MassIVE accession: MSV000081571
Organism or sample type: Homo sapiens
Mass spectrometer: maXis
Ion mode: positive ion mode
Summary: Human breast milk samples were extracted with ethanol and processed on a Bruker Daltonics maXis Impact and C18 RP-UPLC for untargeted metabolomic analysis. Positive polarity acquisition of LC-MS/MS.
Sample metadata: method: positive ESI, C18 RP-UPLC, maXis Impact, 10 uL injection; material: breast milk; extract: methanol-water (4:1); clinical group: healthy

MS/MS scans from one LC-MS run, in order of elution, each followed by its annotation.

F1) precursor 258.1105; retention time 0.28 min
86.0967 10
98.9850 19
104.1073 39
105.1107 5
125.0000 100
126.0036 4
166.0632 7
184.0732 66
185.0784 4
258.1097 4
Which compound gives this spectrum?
Level 2: Glycero-3-phosphocholine | C8H20NO6P | [M+H]+ | C[N+](C)(C)CCOP(=O)([O-])OCC(O)CO. Compound class: Lipids and lipid-like molecules / Glycerophospholipids.
Fragment ions: 86.0967 = C5H12N+; 98.9850 = H4O4P+; 104.1073 = C5H14NO+ choline; 125.0000 = C2H6O4P+; 166.0632 = C5H13NO3P+; 184.0732 = C5H15NO4P+ phosphocholine head group; 258.1097 = C8H21NO6P+ precursor

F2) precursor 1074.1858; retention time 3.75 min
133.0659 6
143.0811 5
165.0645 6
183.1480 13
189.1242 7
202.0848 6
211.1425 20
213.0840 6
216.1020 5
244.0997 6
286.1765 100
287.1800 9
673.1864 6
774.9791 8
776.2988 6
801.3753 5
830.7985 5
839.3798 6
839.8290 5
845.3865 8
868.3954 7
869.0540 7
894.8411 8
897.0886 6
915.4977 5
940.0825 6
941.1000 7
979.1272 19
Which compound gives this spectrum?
No confident match or formula.

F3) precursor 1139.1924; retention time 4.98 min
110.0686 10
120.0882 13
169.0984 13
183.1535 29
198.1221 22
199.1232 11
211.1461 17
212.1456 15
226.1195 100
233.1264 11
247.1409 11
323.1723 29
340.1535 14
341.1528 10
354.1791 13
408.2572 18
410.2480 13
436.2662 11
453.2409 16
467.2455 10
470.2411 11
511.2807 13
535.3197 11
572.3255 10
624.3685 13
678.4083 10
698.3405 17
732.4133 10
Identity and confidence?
Unassigned.

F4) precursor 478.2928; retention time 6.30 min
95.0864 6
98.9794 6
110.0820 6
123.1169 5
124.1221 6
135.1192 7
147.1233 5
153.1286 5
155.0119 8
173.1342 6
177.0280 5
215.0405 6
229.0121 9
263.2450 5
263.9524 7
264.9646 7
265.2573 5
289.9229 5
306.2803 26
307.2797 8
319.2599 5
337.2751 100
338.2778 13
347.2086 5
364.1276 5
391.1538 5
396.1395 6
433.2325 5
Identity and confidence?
Lipid: LPE 18:2 (C23H44NO7P, [M+H]+).
Fragment ions: 95.0864 = C7H11+; 123.1169 = C9H15+; 306.2803 = C20H36NO+; 337.2751 = C21H37O3+

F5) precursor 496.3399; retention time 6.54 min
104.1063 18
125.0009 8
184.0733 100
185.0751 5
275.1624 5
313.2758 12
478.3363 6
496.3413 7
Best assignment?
[M+H]+ of LPC 16:0, C24H50NO7P (rule-based lipid annotation).
Fragment ions: 104.1063 = C5H14NO+; 184.0733 = C5H15NO4P+; 313.2758 = C22H35N+•; 496.3413 = C24H51NO7P+ precursor

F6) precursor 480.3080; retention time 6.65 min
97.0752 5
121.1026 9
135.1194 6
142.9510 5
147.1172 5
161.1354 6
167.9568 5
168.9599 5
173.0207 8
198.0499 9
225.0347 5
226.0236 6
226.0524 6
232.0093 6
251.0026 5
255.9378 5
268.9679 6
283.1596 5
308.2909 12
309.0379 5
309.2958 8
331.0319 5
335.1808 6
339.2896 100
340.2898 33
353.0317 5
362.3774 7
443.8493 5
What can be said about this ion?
Fragments are those of a lysophosphatidylethanolamine. Mass fits LPE 18:1, C23H46NO7P, as [M+H]+.
Fragment ions: 147.1172 = C11H15+; 173.0207 = C3H10O6P+; 339.2896 = C21H39O3+

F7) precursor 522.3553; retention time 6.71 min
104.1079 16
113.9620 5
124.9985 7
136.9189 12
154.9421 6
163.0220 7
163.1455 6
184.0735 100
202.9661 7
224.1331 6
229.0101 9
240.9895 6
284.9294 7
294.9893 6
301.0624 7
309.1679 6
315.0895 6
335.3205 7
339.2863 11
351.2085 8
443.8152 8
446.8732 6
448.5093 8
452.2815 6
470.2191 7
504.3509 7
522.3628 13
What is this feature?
Fragments are those of a lysophosphatidylcholine. Mass fits LPC 18:1, C26H52NO7P, as [M+H]+.
Fragment ions: 104.1079 = C5H14NO+; 184.0735 = C5H15NO4P+

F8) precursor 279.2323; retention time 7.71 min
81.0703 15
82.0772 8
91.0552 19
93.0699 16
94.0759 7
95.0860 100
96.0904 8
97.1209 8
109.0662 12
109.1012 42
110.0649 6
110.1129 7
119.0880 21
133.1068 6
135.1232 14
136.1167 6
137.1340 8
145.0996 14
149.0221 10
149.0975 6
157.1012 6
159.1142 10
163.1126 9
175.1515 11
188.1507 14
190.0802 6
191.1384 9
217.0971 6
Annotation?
The ion is C18H31O2+. (p = 1.00).
Fragment ions: 81.0703 = C6H9+; 91.0552 = C7H7+; 93.0699 = C7H9+; 95.0860 = C7H11+; 109.1012 = C8H13+; 163.1126 = C11H15O+

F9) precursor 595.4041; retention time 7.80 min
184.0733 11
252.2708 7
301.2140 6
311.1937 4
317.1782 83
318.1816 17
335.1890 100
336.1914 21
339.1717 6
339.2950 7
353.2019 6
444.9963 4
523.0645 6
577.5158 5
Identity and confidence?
No confident match or formula.

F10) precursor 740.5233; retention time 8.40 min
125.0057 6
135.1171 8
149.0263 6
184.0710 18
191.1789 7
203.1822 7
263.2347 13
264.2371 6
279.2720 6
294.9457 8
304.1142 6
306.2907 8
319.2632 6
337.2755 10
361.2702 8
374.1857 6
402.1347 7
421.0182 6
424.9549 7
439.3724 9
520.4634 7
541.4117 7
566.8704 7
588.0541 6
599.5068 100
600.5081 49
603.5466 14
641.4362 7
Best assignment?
The ion is C41H75NO8P+. Likely class: Glycerophospholipids. (p = 0.99).
Fragment ions: 135.1171 = C10H15+; 191.1789 = C14H23+; 304.1142 = C9H23NO8P+; 319.2632 = C21H35O2+; 641.4362 = C39H62O5P+

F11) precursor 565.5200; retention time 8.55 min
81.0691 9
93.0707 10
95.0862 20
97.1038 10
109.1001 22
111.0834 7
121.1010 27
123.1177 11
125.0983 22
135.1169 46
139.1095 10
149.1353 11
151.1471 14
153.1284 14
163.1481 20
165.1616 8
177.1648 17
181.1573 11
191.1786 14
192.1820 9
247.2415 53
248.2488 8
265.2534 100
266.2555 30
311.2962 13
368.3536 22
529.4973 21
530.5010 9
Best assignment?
The ion is C36H69O4+. (p = 1.00).
Fragment ions: 81.0691 = C6H9+; 93.0707 = C7H9+; 95.0862 = C7H11+; 121.1010 = C9H13+; 123.1177 = C9H15+; 135.1169 = C10H15+; 151.1471 = C11H19+; 153.1284 = C10H17O+; 163.1481 = C12H19+; 191.1786 = C14H23+; 247.2415 = C18H31+; 265.2534 = C18H33O+; 529.4973 = C36H65O2+

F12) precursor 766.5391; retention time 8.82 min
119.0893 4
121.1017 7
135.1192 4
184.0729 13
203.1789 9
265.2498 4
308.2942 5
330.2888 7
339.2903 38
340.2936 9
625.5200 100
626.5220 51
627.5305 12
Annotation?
The ion is C43H77NO8P+. Likely class: Glycerophospholipids. (p = 0.99).
Fragment ions: 121.1017 = C9H13+; 184.0729 = C5H15NO4P+; 203.1789 = C15H23+; 308.2942 = C20H38NO+; 339.2903 = C21H39O3+; 625.5200 = C41H69O4+

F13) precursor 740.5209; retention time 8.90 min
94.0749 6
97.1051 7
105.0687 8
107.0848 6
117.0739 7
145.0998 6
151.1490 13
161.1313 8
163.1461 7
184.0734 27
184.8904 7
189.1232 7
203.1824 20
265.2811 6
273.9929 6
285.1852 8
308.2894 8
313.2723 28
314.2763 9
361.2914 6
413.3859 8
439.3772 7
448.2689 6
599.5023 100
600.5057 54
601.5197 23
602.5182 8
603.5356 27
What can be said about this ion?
The ion is C41H75NO8P+. Likely class: Glycerophospholipids. (p = 0.99).
Fragment ions: 107.0848 = C8H11+; 151.1490 = C11H19+; 184.0734 = C5H15NO4P+; 285.1852 = C19H25O2+; 313.2723 = C19H37O3+; 439.3772 = C27H51O4+; 599.5023 = C39H67O4+; 601.5197 = C39H69O4+; 603.5356 = C39H71O4+

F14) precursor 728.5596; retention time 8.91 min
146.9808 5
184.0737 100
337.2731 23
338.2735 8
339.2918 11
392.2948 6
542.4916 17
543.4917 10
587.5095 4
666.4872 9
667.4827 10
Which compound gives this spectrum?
The ion is C41H79NO7P+. Likely class: Glycerophospholipids. (p = 0.94).
Fragment ions: 184.0737 = C5H15NO4P+; 337.2731 = C21H37O3+; 339.2918 = C24H37N+•; 392.2948 = C27H38NO+; 542.4916 = C36H64NO2+; 666.4872 = C38H69NO6P+

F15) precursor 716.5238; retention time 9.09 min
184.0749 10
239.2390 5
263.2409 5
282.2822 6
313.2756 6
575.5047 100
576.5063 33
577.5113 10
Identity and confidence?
The ion is C39H75NO8P+. (p = 1.00).
Fragment ions: 184.0749 = C12H10NO+; 575.5047 = C37H67O4+

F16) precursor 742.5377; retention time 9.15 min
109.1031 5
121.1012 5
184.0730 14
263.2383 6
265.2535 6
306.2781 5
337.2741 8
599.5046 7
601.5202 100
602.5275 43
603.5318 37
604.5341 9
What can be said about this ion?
The ion is C41H77NO8P+. (p = 0.99).
Fragment ions: 121.1012 = C9H13+; 184.0730 = C5H15NO4P+; 263.2383 = C18H31O+; 265.2535 = C18H33O+; 306.2781 = C20H36NO+; 337.2741 = C21H37O3+; 599.5046 = C39H67O4+; 601.5202 = C39H69O4+; 602.5275 = C35H73NO4P+; 603.5318 = C39H71O4+

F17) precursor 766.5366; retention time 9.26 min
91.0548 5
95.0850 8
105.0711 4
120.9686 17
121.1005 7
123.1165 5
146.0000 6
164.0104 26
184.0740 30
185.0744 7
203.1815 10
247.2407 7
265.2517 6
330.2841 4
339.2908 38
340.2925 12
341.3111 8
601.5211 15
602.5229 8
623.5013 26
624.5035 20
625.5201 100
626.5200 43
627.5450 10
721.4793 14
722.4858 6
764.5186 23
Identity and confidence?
The ion is C43H77NO8P+. Likely class: Glycerophospholipids. (p = 0.99).
Fragment ions: 91.0548 = C7H7+; 95.0850 = C7H11+; 120.9686 = C2H2O4P+; 121.1005 = C9H13+; 123.1165 = C9H15+; 146.0000 = C4H5NO3P+; 164.0104 = C4H7NO4P+; 184.0740 = C5H15NO4P+; 247.2407 = C18H31+; 265.2517 = C18H33O+; 339.2908 = C21H39O3+; 601.5211 = C39H69O4+; 625.5201 = C41H69O4+; 721.4793 = C41H70O8P+

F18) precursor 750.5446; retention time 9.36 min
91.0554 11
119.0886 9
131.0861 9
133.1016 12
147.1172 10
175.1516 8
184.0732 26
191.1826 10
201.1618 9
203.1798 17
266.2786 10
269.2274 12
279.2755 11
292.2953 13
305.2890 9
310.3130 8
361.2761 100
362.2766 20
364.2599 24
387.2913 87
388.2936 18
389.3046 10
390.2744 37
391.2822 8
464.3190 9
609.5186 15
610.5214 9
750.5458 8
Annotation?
The ion is C43H77NO7P+. Likely class: Glycerophospholipids. (p = 1.00).
Fragment ions: 131.0861 = C10H11+; 133.1016 = C10H13+; 147.1172 = C11H15+; 184.0732 = C5H15NO4P+; 203.1798 = C15H23+; 269.2274 = C20H29+; 361.2761 = C26H35N+•; 364.2599 = C18H39NO4P+; 389.3046 = C25H41O3+; 390.2744 = C24H38O4+•; 391.2822 = C24H39O4+; 610.5214 = C40H68NO3+; 750.5458 = C43H77NO7P+ precursor

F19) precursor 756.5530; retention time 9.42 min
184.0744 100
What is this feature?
PC 34:3, C42H78NO8P, [M+H]+; phosphatidylcholine by its class-specific fragments.

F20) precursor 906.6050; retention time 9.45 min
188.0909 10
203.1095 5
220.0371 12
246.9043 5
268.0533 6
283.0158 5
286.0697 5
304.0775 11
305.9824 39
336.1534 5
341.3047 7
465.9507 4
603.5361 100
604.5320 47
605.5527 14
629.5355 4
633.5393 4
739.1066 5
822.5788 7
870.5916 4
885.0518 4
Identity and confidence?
Likely formula C47H88NO13P ([M+H]+, ion C47H89NO13P+). Likely class: Glycerophospholipids. (p = 0.95).
Chance of each structure for C47H88NO13P [M+H]+: CCCCCC=CCC=CCCCCCCCC(=O)OC(COC(=O)CCCCCCCCCCCCCCCCC)COP(=O)(O)OCCNCC1(O)OCC(O)C(O)C1O (46%); something else (54%)
Fragment ions: 188.0909 = C8H14NO4+; 220.0371 = C7H11NO5P+; 283.0158 = C15H8O4P+; 304.0775 = C8H19NO9P+; 341.3047 = C21H41O3+; 603.5361 = C39H71O4+; 604.5320 = C38H70NO4+; 605.5527 = C39H73O4+; 629.5355 = C37H73O7+; 633.5393 = C40H74O3P+

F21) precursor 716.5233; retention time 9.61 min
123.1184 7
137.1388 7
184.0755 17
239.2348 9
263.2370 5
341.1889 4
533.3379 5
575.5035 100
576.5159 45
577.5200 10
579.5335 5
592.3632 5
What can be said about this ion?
The ion is C39H75NO8P+. Likely class: Glycerophospholipids. (p = 1.00).
Fragment ions: 184.0755 = C12H10NO+; 263.2370 = C18H31O+; 575.5035 = C37H67O4+; 579.5335 = C37H71O4+

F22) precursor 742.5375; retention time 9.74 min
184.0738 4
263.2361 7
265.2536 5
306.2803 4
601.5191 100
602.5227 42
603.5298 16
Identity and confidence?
PE 36:3, C41H76NO8P, [M+H]+; phosphatidylethanolamine by its class-specific fragments.
Fragment ions: 263.2361 = C18H31O+; 265.2536 = C18H33O+; 306.2803 = C20H36NO+; 601.5191 = C39H69O4+
